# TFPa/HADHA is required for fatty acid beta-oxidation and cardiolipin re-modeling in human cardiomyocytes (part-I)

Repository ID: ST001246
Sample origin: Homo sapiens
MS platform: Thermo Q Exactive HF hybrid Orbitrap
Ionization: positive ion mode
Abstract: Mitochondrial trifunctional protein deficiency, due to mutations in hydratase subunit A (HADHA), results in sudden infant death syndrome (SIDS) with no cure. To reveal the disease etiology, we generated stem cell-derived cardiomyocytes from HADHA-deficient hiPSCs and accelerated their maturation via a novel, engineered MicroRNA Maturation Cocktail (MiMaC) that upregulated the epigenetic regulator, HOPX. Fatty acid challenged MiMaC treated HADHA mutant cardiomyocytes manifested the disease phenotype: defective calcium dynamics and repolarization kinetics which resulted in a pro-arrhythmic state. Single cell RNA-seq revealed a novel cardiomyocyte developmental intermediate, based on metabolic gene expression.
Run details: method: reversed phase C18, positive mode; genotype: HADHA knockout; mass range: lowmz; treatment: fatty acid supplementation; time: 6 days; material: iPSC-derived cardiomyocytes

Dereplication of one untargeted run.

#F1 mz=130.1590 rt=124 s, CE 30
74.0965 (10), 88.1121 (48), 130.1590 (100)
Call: Composition C8H20N+; not identified further. Likely class: Organonitrogen compounds.
Peak formulas, by exact mass: 130.1590 precursor | 88.1121 C5H14N+ (C3H6 lost) | 74.0965 C4H12N+ (C4H8 lost)

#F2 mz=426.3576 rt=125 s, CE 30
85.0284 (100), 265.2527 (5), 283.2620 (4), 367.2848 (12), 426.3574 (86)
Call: Composition C25H48NO4+; not identified further. Likely class: Fatty Acyls.
Peak formulas, by exact mass: 426.3574 precursor | 367.2848 C22H39O4+ (C3H9N lost) | 265.2527 C18H33O+ | 85.0284 C4H5O2+

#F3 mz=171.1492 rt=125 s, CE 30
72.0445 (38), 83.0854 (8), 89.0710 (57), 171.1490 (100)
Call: C9H19N2O+; most likely C9H18N2O as [M+H]+. No structure assigned.
Chance of each structure for C9H18N2O [M+H]+: 3-Cyclohexyl-1,1-dimethylurea, CN(C)C(=O)NC1CCCCC1: 0.23 | something else: 0.77
Peak formulas, by exact mass: 171.1490 precursor | 89.0710 C3H9N2O+ (C6H10 lost) | 83.0854 C6H11+ (C3H8N2O lost) | 72.0445 C3H6NO+ (C6H13N lost)

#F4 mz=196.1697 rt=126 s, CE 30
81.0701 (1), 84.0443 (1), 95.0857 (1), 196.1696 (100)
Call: Composition C12H22NO+; not identified further.
Peak formulas, by exact mass: 196.1696 precursor | 95.0857 C7H11+ | 84.0443 C4H6NO+ | 81.0701 C6H9+

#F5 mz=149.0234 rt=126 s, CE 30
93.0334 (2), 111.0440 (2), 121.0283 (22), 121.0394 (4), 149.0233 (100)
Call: Composition C8H5O3+; not identified further.
Peak formulas, by exact mass: 149.0233 precursor | 121.0283 C7H5O2+ (CO lost) | 93.0334 C6H5O+ (C2O2 lost)

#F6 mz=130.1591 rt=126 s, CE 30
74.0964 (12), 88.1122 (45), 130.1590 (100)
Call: Composition C8H20N+; not identified further. Likely class: Organonitrogen compounds.
Peak formulas, by exact mass: 130.1590 precursor | 88.1122 C5H14N+ (C3H6 lost) | 74.0964 C4H12N+ (C4H8 lost)

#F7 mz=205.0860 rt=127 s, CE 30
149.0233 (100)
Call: Composition C12H13O3+; not identified further.
Peak formulas, by exact mass: 149.0233 C8H5O3+ (C4H8 lost)

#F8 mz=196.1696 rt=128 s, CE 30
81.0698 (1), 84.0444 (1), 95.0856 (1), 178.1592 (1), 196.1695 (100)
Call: Composition C12H22NO+; not identified further.
Peak formulas, by exact mass: 196.1695 precursor | 178.1592 C12H20N+ (H2O lost) | 95.0856 C7H11+ | 84.0444 C4H6NO+ | 81.0698 C6H9+

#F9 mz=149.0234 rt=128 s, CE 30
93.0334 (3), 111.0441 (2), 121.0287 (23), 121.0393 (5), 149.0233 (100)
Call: Composition C8H5O3+; not identified further.
Peak formulas, by exact mass: 149.0233 precursor | 121.0287 C7H5O2+ (CO lost) | 93.0334 C6H5O+ (C2O2 lost)

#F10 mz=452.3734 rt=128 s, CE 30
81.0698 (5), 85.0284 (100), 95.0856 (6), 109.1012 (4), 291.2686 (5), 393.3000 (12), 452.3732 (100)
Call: Lipid: CAR 20:2 (C27H49NO4, [M+H]+). The chain is known only by its carbons and double bonds.
Peak formulas, by exact mass: 452.3732 precursor | 393.3000 C24H41O4+ (C3H9N lost) | 291.2686 C20H35O+ | 109.1012 C8H13+ | 95.0856 C7H11+ | 85.0284 C4H5O2+ | 81.0698 C6H9+

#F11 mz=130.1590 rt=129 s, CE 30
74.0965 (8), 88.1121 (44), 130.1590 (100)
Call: Composition C8H20N+; not identified further.
Peak formulas, by exact mass: 130.1590 precursor | 88.1121 C5H14N+ (C3H6 lost) | 74.0965 C4H12N+ (C4H8 lost)

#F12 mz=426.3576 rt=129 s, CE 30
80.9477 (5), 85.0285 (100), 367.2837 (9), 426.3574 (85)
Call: acylcarnitine; CAR 18:1; C25H47NO4; [M+H]+. Double-bond position and branching are not determined.
Peak formulas, by exact mass: 426.3574 precursor | 367.2837 C22H39O4+ (C3H9N lost) | 85.0285 C4H5O2+

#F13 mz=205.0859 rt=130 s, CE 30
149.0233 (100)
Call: Composition C12H13O3+; not identified further. Possibly formed in the source.
Peak formulas, by exact mass: 149.0233 C8H5O3+ (C4H8 lost)

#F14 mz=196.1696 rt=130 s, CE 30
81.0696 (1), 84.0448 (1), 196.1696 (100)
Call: Composition C12H22NO+; not identified further.
Chance of each structure for C12H21NO [M+H]+: N-prop-2-ynylnonanamide, C#CCNC(=O)CCCCCCCC: 0.07 | CCCCCC=CCC1CCC(=O)N1 (in silico): 0.03 | something else: 0.90
Peak formulas, by exact mass: 196.1696 precursor | 84.0448 C4H6NO+ | 81.0696 C6H9+

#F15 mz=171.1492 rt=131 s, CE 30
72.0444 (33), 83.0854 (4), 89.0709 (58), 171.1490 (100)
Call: C9H19N2O+; most likely C9H18N2O as [M+H]+. No structure assigned.
Chance of each structure for C9H18N2O [M+H]+: 3-Cyclohexyl-1,1-dimethylurea, CN(C)C(=O)NC1CCCCC1: 0.23 | something else: 0.77
Peak formulas, by exact mass: 171.1490 precursor | 89.0709 C3H9N2O+ (C6H10 lost) | 83.0854 C6H11+ (C3H8N2O lost) | 72.0444 C3H6NO+ (C6H13N lost)

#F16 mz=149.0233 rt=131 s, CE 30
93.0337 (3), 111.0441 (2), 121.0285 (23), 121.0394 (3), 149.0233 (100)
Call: Composition C8H5O3+; not identified further.
Peak formulas, by exact mass: 149.0233 precursor | 121.0285 C7H5O2+ (CO lost) | 93.0337 C6H5O+ (C2O2 lost)

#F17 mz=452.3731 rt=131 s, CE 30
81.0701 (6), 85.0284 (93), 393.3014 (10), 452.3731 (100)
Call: acylcarnitine; CAR 20:2; C27H49NO4; [M+H]+.
Peak formulas, by exact mass: 452.3731 precursor | 85.0284 C4H5O2+ | 81.0701 C6H9+

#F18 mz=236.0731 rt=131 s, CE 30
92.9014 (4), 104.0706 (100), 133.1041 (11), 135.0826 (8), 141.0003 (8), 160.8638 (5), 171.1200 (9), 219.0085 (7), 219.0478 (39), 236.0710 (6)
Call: Unassigned.

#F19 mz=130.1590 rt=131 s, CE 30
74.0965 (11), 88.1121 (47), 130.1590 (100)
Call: Composition C8H20N+; not identified further. Likely class: Organonitrogen compounds. Possibly formed in the source.
Peak formulas, by exact mass: 130.1590 precursor | 88.1121 C5H14N+ (C3H6 lost) | 74.0965 C4H12N+ (C4H8 lost)

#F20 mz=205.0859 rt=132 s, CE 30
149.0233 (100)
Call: Composition C12H13O3+; not identified further. Possibly formed in the source.
Peak formulas, by exact mass: 149.0233 C8H5O3+ (C4H8 lost)

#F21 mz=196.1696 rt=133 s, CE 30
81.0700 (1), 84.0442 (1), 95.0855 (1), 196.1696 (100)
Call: Composition C12H22NO+; not identified further.
Peak formulas, by exact mass: 196.1696 precursor | 95.0855 C7H11+ | 84.0442 C4H6NO+ | 81.0700 C6H9+

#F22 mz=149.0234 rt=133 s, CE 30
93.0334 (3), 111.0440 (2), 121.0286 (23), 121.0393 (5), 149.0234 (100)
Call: Composition C8H5O3+; not identified further.
Peak formulas, by exact mass: 149.0234 precursor | 121.0286 C7H5O2+ (CO lost) | 93.0334 C6H5O+ (C2O2 lost)

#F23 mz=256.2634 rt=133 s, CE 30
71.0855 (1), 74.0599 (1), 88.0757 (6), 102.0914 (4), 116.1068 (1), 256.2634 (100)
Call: [M+H]+ of C16H33NO. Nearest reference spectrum Palmitamide, CCCCCCCCCCCCCCCC(N)=O; the fit is partial, so an isomer is as likely. Branching and double-bond position are not determined by this spectrum.
Peak formulas, by exact mass: 256.2634 precursor | 116.1068 C6H14NO+ | 102.0914 C5H12NO+ | 88.0757 C4H10NO+ | 74.0599 C3H8NO+ | 71.0855 C5H11+

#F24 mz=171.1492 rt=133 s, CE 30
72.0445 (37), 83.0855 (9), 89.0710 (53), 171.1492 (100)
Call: C9H19N2O+; most likely C9H18N2O as [M+H]+. No structure assigned.
Chance of each structure for C9H18N2O [M+H]+: 3-Cyclohexyl-1,1-dimethylurea, CN(C)C(=O)NC1CCCCC1: 0.23 | something else: 0.77
Peak formulas, by exact mass: 171.1492 precursor | 89.0710 C3H9N2O+ (C6H10 lost) | 83.0855 C6H11+ (C3H8N2O lost) | 72.0445 C3H6NO+ (C6H13N lost)

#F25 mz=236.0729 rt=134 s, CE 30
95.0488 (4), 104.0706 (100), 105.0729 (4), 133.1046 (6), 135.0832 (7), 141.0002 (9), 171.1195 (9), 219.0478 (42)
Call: Unknown.

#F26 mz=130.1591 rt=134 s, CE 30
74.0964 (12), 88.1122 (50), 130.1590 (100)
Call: Composition C8H20N+; not identified further. Likely class: Organonitrogen compounds. Possibly formed in the source.
Peak formulas, by exact mass: 130.1590 precursor | 88.1122 C5H14N+ (C3H6 lost) | 74.0964 C4H12N+ (C4H8 lost)

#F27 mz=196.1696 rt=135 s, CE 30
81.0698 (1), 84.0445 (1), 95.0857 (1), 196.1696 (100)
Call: Composition C12H22NO+; not identified further.
Peak formulas, by exact mass: 196.1696 precursor | 95.0857 C7H11+ | 84.0445 C4H6NO+ | 81.0698 C6H9+

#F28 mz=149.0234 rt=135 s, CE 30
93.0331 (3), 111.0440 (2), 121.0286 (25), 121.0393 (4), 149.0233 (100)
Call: Composition C8H5O3+; not identified further.
Peak formulas, by exact mass: 149.0233 precursor | 121.0286 C7H5O2+ (CO lost) | 93.0331 C6H5O+ (C2O2 lost)

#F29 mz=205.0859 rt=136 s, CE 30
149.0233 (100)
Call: Composition C12H13O3+; not identified further. Possibly formed in the source.
Peak formulas, by exact mass: 149.0233 C8H5O3+ (C4H8 lost)

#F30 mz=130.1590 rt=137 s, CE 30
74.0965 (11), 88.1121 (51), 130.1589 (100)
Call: Composition C8H20N+; not identified further. Possibly formed in the source.
Peak formulas, by exact mass: 130.1589 precursor | 88.1121 C5H14N+ (C3H6 lost) | 74.0965 C4H12N+ (C4H8 lost)

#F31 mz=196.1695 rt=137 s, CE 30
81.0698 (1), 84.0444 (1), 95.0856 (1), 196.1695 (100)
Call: Composition C12H22NO+; not identified further.
Peak formulas, by exact mass: 196.1695 precursor | 95.0856 C7H11+ | 84.0444 C4H6NO+ | 81.0698 C6H9+

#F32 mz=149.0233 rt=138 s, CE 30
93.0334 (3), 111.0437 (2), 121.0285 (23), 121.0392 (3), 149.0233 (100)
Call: Composition C8H5O3+; not identified further.
Peak formulas, by exact mass: 149.0233 precursor | 121.0285 C7H5O2+ (CO lost) | 93.0334 C6H5O+ (C2O2 lost)

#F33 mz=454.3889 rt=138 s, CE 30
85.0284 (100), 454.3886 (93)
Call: Level 3: CAR 20:1 | C27H51NO4 | [M+H]+. The chain is known only by its carbons and double bonds.
Peak formulas, by exact mass: 454.3886 precursor | 85.0284 C4H5O2+
